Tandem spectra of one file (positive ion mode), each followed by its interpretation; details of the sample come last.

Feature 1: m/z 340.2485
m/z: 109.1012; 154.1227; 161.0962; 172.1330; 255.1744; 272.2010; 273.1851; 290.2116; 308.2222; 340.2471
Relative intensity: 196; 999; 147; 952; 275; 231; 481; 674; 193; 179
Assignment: Ion C19H34NO4+, likely [M+H]+ of C19H33NO4; structure open. (p = 0.90). RT = 534 s

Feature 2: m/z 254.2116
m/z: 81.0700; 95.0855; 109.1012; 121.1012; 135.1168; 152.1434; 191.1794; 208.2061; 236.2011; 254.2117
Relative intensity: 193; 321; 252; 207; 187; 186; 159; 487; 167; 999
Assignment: Fragments: 208.2061 C14H26N+, 109.1012 C8H13+, 95.0855 C7H11+. Composition C15H28NO2+; not identified further. (p = 0.99). RT = 533 s

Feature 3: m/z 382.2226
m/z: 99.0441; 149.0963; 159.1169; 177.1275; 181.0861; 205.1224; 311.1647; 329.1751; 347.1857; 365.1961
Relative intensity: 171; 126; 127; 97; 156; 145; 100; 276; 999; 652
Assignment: Ion C20H32NO6+, likely [M+NH4]+ of C20H28O6; structure open. (p = 0.99). RT = 537 s

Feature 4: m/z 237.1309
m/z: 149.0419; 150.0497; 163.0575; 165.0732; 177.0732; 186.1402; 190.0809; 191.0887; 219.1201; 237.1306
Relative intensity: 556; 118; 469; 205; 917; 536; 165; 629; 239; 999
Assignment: Main product ions: 191.0887 C12H15S+, 177.0732 C11H13S+. Composition C14H21OS+; not identified further. (p = 0.99). RT = 536 s

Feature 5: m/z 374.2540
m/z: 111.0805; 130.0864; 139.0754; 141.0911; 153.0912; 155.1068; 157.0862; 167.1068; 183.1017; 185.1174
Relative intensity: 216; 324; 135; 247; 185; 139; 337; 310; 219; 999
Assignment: Fragment formulas: 185.1174 C10H17O3+, 183.1017 C10H15O3+, 167.1068 C10H15O2+, 157.0862 C8H13O3+, 141.0911 C8H13O2+, 111.0805 C7H11O+. Composition C19H36NO6+; not identified further. (p = 0.91). RT = 537 s

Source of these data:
Source given for the study: environmental samples
MS platform: Q Exactive
Study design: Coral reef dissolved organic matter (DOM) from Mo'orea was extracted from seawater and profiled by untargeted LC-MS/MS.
Method: Q Exactive LC-MS/MS, PPL extract
Material: seawater DOM (PPL extract)
Setting: coral reef, Mo'orea
Study: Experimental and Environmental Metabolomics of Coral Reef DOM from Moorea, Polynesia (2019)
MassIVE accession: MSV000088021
